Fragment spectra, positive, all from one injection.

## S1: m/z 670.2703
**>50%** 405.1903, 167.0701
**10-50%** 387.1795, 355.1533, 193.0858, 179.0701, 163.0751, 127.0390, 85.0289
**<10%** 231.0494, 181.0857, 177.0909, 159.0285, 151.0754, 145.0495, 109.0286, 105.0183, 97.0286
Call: Assigned ions: 405.1903 C22H29O7+, 387.1795 C22H27O6+, 355.1533 C21H23O5+, 193.0858 C11H13O3+, 167.0701 C9H11O3+, 163.0751 C10H11O2+. C31H44NO15+; most likely C31H40O15 as [M+NH4]+. No structure assigned. Confidence 0.98. Retention 316 s.

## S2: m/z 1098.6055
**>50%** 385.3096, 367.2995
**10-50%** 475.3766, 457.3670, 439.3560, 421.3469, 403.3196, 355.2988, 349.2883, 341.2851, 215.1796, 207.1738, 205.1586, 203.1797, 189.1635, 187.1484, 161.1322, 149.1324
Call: Assigned ions: 457.3670 C30H49O3+, 439.3560 C30H47O2+, 385.3096 C26H41O2+, 367.2995 C26H39O+, 349.2883 C26H37+, 189.1635 C14H21+. C52H92NO23+; most likely C52H88O23 as [M+NH4]+. No structure assigned. Confidence 0.99. Retention 319 s.

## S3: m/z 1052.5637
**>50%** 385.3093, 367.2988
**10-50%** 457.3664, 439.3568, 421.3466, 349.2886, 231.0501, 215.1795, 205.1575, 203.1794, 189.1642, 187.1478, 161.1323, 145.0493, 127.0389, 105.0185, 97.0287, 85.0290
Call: Main product ions: 439.3568 C30H47O2+, 385.3093 C26H41O2+, 367.2988 C26H39O+, 231.0501 C9H11O7+, 127.0389 C6H7O3+, 105.0185 C3H5O4+. C50H86NO22+; most likely C50H82O22 as [M+NH4]+. No structure assigned. Confidence 0.97. Retention 320 s.

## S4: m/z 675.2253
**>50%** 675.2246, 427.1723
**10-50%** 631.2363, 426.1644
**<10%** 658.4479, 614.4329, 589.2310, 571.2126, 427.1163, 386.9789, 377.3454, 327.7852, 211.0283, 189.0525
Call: Fragments: 631.2363 C30H40NaO13+, 571.2126 C28H36NaO11+, 427.1723 C22H28NaO7+. C31H40NaO15+; most likely C31H40O15 as [M+Na]+. No structure assigned. Likely class: Lignan glycosides. Confidence 0.96. Retention 321 s.

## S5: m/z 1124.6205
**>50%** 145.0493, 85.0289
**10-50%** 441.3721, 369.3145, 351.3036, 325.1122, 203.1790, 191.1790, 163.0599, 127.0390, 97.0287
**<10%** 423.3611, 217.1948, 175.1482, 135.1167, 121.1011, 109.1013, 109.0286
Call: Peaks explained: 325.1122 C12H21O10+, 163.0599 C6H11O5+, 145.0493 C6H9O4+, 127.0390 C6H7O3+, 97.0287 C5H5O2+, 85.0289 C4H5O2+. C54H94NO23+; most likely C54H90O23 as [M+NH4]+. No structure assigned. Likely class: Steroids and steroid derivatives. Confidence 0.99. Retention 322 s.

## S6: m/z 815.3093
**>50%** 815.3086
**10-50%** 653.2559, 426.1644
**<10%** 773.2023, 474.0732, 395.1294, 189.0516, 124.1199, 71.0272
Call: No confident match or formula. Retention 324 s.

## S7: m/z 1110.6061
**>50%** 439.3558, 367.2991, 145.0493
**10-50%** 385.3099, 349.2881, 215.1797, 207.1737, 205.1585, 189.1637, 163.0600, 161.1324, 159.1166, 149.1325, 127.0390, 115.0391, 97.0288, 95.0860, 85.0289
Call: Assigned ions: 439.3558 C30H47O2+, 367.2991 C26H39O+, 145.0493 C6H9O4+. C53H92NO23+; most likely C53H88O23 as [M+NH4]+. No structure assigned. Confidence 0.99. Retention 327 s.

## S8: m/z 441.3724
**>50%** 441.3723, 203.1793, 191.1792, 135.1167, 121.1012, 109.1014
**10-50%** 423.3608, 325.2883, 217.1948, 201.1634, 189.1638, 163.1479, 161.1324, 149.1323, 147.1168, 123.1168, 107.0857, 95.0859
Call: Assigned ions: 217.1948 C16H25+, 203.1793 C15H23+, 191.1792 C14H23+, 135.1167 C10H15+, 121.1012 C9H13+, 109.1014 C8H13+. Composition C30H49O2+; not identified further. Likely class: Prenol lipids. Confidence 1.00. Retention 331 s.

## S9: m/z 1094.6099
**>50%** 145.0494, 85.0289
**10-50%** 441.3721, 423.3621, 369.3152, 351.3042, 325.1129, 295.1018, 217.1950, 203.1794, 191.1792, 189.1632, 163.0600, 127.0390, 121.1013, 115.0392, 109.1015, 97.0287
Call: Fragment formulas: 369.3152 C26H41O+, 163.0600 C6H11O5+, 145.0494 C6H9O4+, 127.0390 C6H7O3+, 97.0287 C5H5O2+, 85.0289 C4H5O2+. C53H92NO22+; most likely C53H88O22 as [M+NH4]+. No structure assigned. Likely class: Prenol lipids. Confidence 0.99. Retention 332 s.

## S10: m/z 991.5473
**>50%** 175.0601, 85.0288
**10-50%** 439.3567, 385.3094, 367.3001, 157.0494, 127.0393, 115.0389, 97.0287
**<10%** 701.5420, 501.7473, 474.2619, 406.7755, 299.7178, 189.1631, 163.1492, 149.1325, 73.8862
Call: Peaks explained: 367.3001 C26H39O+, 175.0601 C7H11O5+, 127.0393 C6H7O3+, 85.0288 C4H5O2+. C49H83O20+; most likely C49H82O20 as [M+H]+. No structure assigned. Confidence 0.94. Retention 333 s.

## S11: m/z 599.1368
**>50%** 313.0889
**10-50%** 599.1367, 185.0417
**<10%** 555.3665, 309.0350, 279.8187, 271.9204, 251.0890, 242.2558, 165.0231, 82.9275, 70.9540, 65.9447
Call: Fragments: 313.0889 C12H18NaO8+, 185.0417 C6H10NaO5+. C27H28NaO14+; most likely C27H28O14 as [M+Na]+. No structure assigned. Likely class: Flavonoids. Confidence 0.98. Retention 333 s.

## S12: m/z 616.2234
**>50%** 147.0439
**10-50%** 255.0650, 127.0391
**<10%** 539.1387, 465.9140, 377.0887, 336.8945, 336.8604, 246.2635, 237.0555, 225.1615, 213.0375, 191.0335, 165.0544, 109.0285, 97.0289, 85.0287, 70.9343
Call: Peaks explained: 539.1387 C24H27O14+, 255.0650 C15H11O4+, 147.0439 C9H7O2+, 127.0391 C6H7O3+, 109.0285 C6H5O2+, 85.0287 C4H5O2+. C27H38NO15+; most likely C27H34O15 as [M+NH4]+. No structure assigned. Confidence 0.98. Retention 335 s.

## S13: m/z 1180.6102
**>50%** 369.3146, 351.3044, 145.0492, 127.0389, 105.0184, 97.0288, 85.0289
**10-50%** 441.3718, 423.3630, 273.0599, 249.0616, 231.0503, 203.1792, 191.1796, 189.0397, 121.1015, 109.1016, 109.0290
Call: Main product ions: 369.3146 C26H41O+, 351.3044 C26H39+, 145.0492 C6H9O4+, 127.0389 C6H7O3+, 105.0184 C3H5O4+, 85.0289 C4H5O2+. C56H94NO25+; most likely C56H90O25 as [M+NH4]+. No structure assigned. Confidence 0.97. Retention 337 s.

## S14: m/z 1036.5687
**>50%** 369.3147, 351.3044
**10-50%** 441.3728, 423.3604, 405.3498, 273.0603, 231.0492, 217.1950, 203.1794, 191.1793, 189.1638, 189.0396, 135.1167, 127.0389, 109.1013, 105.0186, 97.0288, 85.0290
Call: Main product ions: 441.3728 C30H49O2+, 369.3147 C26H41O+, 351.3044 C26H39+, 203.1794 C15H23+, 127.0389 C6H7O3+, 105.0186 C3H5O4+. C50H86NO21+; most likely C50H82O21 as [M+NH4]+. No structure assigned. Confidence 0.98. Retention 337 s.

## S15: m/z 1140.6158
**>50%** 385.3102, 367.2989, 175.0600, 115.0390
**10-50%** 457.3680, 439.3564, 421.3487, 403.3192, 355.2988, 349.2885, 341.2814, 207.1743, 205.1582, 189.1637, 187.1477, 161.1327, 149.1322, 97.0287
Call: Peaks explained: 385.3102 C26H41O2+, 367.2989 C26H39O+, 175.0600 C7H11O5+, 115.0390 C5H7O3+. C54H94NO24+; most likely C54H90O24 as [M+NH4]+. No structure assigned. Confidence 0.97. Retention 338 s.

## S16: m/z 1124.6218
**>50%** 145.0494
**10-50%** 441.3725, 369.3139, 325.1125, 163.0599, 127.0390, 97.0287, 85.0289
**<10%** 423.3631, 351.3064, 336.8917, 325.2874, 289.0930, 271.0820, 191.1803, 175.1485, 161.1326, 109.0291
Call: Fragments: 325.1125 C12H21O10+, 163.0599 C6H11O5+, 145.0494 C6H9O4+, 85.0289 C4H5O2+. C54H94NO23+; most likely C54H90O23 as [M+NH4]+. No structure assigned. Confidence 0.98. Retention 344 s.

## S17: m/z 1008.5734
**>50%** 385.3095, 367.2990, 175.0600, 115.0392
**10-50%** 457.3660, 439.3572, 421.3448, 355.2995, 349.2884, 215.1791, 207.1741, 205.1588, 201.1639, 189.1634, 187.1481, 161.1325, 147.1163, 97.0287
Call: Main product ions: 385.3095 C26H41O2+, 367.2990 C26H39O+, 175.0600 C7H11O5+. C49H86NO20+; most likely C49H82O20 as [M+NH4]+. No structure assigned. Confidence 0.91. Retention 346 s.

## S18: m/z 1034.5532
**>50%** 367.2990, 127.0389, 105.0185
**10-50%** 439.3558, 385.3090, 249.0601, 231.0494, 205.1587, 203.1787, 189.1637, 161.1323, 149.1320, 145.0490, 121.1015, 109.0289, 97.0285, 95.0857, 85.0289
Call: Fragments: 439.3558 C30H47O2+, 367.2990 C26H39O+, 231.0494 C9H11O7+, 127.0389 C6H7O3+, 105.0185 C3H5O4+, 85.0289 C4H5O2+. C50H84NO21+; most likely C50H80O21 as [M+NH4]+. No structure assigned. Confidence 0.93. Retention 356 s.

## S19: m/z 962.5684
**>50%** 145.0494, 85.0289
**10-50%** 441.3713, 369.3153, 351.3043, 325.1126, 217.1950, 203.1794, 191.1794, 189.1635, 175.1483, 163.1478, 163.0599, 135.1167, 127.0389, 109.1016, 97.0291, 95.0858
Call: C48H84NO18+; most likely C48H80O18 as [M+NH4]+. No structure assigned. Likely class: Steroids and steroid derivatives. Confidence 0.99. Retention 359 s.

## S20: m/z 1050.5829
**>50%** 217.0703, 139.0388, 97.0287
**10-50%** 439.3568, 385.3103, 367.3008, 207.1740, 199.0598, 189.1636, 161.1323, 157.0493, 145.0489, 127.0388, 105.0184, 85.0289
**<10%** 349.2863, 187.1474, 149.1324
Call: Fragments: 139.0388 C7H7O3+, 97.0287 C5H5O2+. C51H88NO21+; most likely C51H84O21 as [M+NH4]+. No structure assigned. Likely class: Steroids and steroid derivatives. Confidence 0.95. Retention 366 s.

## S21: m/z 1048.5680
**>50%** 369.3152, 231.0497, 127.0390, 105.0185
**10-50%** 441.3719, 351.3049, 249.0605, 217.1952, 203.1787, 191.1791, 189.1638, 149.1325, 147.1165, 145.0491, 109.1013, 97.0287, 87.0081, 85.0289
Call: Assigned ions: 127.0390 C6H7O3+, 105.0185 C3H5O4+. C51H86NO21+; most likely C51H82O21 as [M+NH4]+. No structure assigned. Confidence 0.98. Retention 367 s.

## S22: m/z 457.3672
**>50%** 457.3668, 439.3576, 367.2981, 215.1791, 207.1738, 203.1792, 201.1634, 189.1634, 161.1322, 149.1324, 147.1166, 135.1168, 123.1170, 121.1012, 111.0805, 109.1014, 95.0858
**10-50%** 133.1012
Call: Peaks explained: 439.3576 C30H47O2+, 135.1168 C10H15+, 121.1012 C9H13+, 109.1014 C8H13+. Level 3: related to the [M+H]+ ion of 2a-Acetoxy-3,22-stictandione, CC(=O)OC1CC2(C)C(CCC3(C)C2CCC2C4(C)CCC(C)(C)C(=O)C4CCC23C)C(C)(C)C1=O, with -C2H2O (-42.0106 Da). That gives C30H48O3 ([M+H]+). Treat the relationship as a lead only. Retention 367 s.

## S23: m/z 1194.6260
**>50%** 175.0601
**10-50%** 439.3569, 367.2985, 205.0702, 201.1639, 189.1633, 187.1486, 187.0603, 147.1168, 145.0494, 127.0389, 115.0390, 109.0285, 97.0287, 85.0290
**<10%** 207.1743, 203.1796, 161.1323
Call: Peaks explained: 367.2985 C26H39O+, 175.0601 C7H11O5+, 115.0390 C5H7O3+, 97.0287 C5H5O2+. C57H96NO25+; most likely C57H92O25 as [M+NH4]+. No structure assigned. Confidence 0.91. Retention 367 s.

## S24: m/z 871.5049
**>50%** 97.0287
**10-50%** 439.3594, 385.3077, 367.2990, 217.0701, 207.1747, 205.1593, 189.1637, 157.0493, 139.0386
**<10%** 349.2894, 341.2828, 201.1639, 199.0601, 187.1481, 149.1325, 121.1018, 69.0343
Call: Main product ions: 367.2990 C26H39O+, 217.0701 C9H13O6+, 157.0493 C7H9O4+, 97.0287 C5H5O2+. C45H75O16+; most likely C45H74O16 as [M+H]+. No structure assigned. Likely class: Steroids and steroid derivatives. Confidence 0.97. Retention 372 s.

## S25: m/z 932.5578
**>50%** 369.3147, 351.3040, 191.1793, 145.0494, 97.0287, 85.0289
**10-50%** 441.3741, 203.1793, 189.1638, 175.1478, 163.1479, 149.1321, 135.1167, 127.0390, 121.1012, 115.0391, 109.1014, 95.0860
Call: Fragment formulas: 369.3147 C26H41O+, 351.3040 C26H39+, 145.0494 C6H9O4+, 85.0289 C4H5O2+. C47H82NO17+; most likely C47H78O17 as [M+NH4]+. No structure assigned. Likely class: Prenol lipids. Confidence 0.99. Retention 372 s.

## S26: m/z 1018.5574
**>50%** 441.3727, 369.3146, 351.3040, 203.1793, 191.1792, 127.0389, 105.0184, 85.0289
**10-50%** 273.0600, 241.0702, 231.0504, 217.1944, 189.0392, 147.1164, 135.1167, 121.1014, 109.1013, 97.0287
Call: Assigned ions: 369.3146 C26H41O+, 351.3040 C26H39+, 203.1793 C15H23+, 127.0389 C6H7O3+. C50H84NO20+; most likely C50H80O20 as [M+NH4]+. No structure assigned. Confidence 0.99. Retention 379 s.

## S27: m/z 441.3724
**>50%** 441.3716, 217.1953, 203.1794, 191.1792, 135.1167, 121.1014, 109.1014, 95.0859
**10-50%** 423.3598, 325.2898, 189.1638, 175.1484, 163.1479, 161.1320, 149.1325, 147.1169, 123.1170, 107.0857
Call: Fragment formulas: 191.1792 C14H23+, 135.1167 C10H15+. Composition C30H49O2+; not identified further. Likely class: Prenol lipids. Confidence 1.00. Possibly an in-source product of S26. Retention 380 s.

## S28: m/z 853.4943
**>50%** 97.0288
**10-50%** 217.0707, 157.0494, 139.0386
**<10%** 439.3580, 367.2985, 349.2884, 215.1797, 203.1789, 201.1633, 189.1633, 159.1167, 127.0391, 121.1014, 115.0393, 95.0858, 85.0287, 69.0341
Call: Peaks explained: 367.2985 C26H39O+, 217.0707 C9H13O6+, 157.0494 C7H9O4+, 139.0386 C7H7O3+, 97.0288 C5H5O2+, 69.0341 C4H5O+. C45H73O15+; most likely C45H72O15 as [M+H]+. No structure assigned. Likely class: Steroids and steroid derivatives. Confidence 0.91. Retention 384 s.

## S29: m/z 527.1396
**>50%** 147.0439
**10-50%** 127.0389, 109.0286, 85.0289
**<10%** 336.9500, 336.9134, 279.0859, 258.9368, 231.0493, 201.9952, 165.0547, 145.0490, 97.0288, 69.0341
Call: Fragments: 147.0439 C9H7O2+, 127.0389 C6H7O3+. Ion formula probably C23H27O14+. Confidence 0.81. Retention 390 s.

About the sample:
Organism or sample type: Asplenium musifolium
Instrument: Orbitrap Fusion
Setting: botanical garden, adult live plants
Material: stem
Data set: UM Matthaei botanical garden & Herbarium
